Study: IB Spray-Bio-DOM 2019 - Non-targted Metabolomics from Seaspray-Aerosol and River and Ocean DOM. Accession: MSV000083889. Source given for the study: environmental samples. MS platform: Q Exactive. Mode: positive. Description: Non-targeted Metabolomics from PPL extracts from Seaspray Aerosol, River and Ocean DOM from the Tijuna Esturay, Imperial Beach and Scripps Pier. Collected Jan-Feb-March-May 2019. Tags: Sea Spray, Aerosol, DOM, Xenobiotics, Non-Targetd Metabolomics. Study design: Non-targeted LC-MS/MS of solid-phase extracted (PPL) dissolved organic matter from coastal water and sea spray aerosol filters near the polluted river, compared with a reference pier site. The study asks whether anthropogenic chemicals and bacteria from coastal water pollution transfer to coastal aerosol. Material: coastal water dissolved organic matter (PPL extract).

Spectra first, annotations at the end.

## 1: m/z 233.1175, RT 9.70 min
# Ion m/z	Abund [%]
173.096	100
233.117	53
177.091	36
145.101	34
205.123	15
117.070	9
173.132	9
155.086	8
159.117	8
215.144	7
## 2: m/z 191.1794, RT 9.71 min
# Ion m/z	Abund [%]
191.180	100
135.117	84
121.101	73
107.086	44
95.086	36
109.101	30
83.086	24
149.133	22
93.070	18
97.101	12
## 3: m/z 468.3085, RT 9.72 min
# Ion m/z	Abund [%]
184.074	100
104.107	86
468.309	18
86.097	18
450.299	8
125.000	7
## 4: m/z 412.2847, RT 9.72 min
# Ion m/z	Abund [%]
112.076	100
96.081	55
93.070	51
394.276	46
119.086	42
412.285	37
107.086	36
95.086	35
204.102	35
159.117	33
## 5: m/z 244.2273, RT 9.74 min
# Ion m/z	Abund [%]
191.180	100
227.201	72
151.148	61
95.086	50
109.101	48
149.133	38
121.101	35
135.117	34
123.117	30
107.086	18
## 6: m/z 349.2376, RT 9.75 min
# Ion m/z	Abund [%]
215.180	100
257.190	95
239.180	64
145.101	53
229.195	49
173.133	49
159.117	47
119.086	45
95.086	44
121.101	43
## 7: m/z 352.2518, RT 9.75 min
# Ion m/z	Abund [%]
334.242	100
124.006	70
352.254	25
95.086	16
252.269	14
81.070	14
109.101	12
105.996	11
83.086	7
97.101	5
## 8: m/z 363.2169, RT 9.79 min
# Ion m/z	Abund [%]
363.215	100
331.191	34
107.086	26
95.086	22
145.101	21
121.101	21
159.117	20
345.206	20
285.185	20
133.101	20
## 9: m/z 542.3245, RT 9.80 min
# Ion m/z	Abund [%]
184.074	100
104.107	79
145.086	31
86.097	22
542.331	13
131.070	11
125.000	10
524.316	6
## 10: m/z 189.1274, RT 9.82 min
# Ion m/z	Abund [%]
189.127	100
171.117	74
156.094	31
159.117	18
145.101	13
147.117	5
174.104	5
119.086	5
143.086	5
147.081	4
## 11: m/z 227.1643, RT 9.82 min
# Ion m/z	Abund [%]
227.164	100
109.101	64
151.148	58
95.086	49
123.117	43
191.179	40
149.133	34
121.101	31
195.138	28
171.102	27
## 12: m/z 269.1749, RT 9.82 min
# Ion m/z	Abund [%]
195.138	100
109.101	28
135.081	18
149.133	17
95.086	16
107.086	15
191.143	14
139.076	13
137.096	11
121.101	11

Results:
1 (233.1175): Composition C14H17O3+; not identified further.
Annotated peaks: 117.070 C9H9+ | 145.101 C11H13+ | 155.086 C12H11+ | 159.117 C12H15+ | 173.096 C12H13O+ | 177.091 C11H13O2+ | 205.123 C13H17O2+ | 233.117 precursor
2 (191.1794): Composition C14H23+; not identified further.
Annotated peaks: 83.086 C6H11+ | 93.070 C7H9+ | 95.086 C7H11+ | 97.101 C7H13+ | 107.086 C8H11+ | 109.101 C8H13+ | 121.101 C9H13+ | 135.117 C10H15+ | 149.133 C11H17+ | 191.180 precursor
3 (468.3085): LPC 14:0, C22H46NO7P, [M+H]+; lysophosphatidylcholine by its class-specific fragments.
Annotated peaks: 86.097 C5H12N+ | 104.107 C5H14NO+ | 125.000 C2H6O4P+ | 184.074 C5H15NO4P+ | 450.299 C22H45NO6P+ | 468.309 precursor
4 (412.2847): Composition C26H38NO3+; not identified further. Confidence 0.99.
Annotated peaks: 93.070 C7H9+ | 95.086 C7H11+ | 96.081 C6H10N+ | 107.086 C8H11+ | 112.076 C6H10NO+ | 119.086 C9H11+ | 159.117 C12H15+ | 204.102 C12H14NO2+ | 412.285 precursor
5 (244.2273): Composition C14H30NO2+; not identified further. Confidence 1.00.
Annotated peaks: 95.086 C7H11+ | 107.086 C8H11+ | 109.101 C8H13+ | 121.101 C9H13+ | 123.117 C9H15+ | 149.133 C11H17+ | 151.148 C11H19+ | 191.180 C14H23+ | 227.201 C14H27O2+
6 (349.2376): Composition C21H33O4+; not identified further.
Annotated peaks: 95.086 C7H11+ | 119.086 C9H11+ | 121.101 C9H13+ | 145.101 C11H13+ | 159.117 C12H15+ | 173.133 C13H17+ | 215.180 C16H23+ | 229.195 C17H25+ | 239.180 C18H23+ | 257.190 C18H25O+
7 (352.2518): Ion C17H38NO4S+, likely [M+H]+ of C17H37NO4S; structure open. Class: Organic sulfonic acids and derivatives.
Ranked candidates for C17H37NO4S [M+H]+: Capnine, CC(C)CCCCCCCCCCCC(O)C(N)CS(=O)(=O)O, p=30% | CCCCCCCCCCCCCCC(O)C(N)CS(=O)(=O)O (in silico), p=8% | something else, p=62%
Annotated peaks: 81.070 C6H9+ | 83.086 C6H11+ | 95.086 C7H11+ | 97.101 C7H13+ | 105.996 C2H4NO2S+ | 109.101 C8H13+ | 124.006 C2H6NO3S+ | 252.269 C17H34N+ | 334.242 C17H36NO3S+ | 352.254 precursor
8 (363.2169): Composition C21H31O5+; not identified further. Confidence 1.00.
Ranked candidates for C21H30O5 [M+H]+: ludongnin G, COC1OCC2(C)CCCC3(COC(=O)C45CC(CCC43)C(C)C5=O)C12, p=4% | COC1CC2C3(C)CCC(OC3=O)C2(C)C23CCC(C(C)C)(C=C12)OO3, p=4% | COC1CC(C)C2CC3OC(=O)CC4C(C)=CC(=O)C(C34C)C2(C)C1O, p=3% | something else, p=89%
Annotated peaks: 95.086 C7H11+ | 107.086 C8H11+ | 121.101 C9H13+ | 133.101 C10H13+ | 145.101 C11H13+ | 159.117 C12H15+ | 285.185 C19H25O2+ | 331.191 C20H27O4+ | 345.206 C21H29O4+ | 363.215 precursor
9 (542.3245): Level 3: LPC 20:5 | C28H48NO7P | [M+H]+.
Annotated peaks: 86.097 C5H12N+ | 104.107 C5H14NO+ | 125.000 C2H6O4P+ | 131.070 C6H11O3+ | 145.086 C7H13O3+ | 184.074 C5H15NO4P+ | 524.316 C28H47NO6P+ | 542.331 precursor
10 (189.1274): Composition C13H17O+; not identified further. Confidence 1.00.
Annotated peaks: 119.086 C9H11+ | 143.086 C11H11+ | 145.101 C11H13+ | 147.081 C10H11O+ | 147.117 C11H15+ | 156.094 C12H12+• | 159.117 C12H15+ | 171.117 C13H15+ | 189.127 precursor
11 (227.1643): Ion C13H23O3+, likely [M+H]+ of C13H22O3; structure open. Confidence 0.82.
Annotated peaks: 95.086 C7H11+ | 109.101 C8H13+ | 121.101 C9H13+ | 123.117 C9H15+ | 149.133 C11H17+ | 151.148 C11H19+ | 171.102 C9H15O3+ | 195.138 C12H19O2+ | 227.164 precursor
12 (269.1749): Ion C15H25O4+, likely [M+H]+ of C15H24O4; structure open.
Annotated peaks: 95.086 C7H11+ | 107.086 C8H11+ | 109.101 C8H13+ | 121.101 C9H13+ | 135.081 C9H11O+ | 137.096 C9H13O+ | 139.076 C8H11O2+ | 149.133 C11H17+ | 191.143 C13H19O+ | 195.138 C12H19O2+
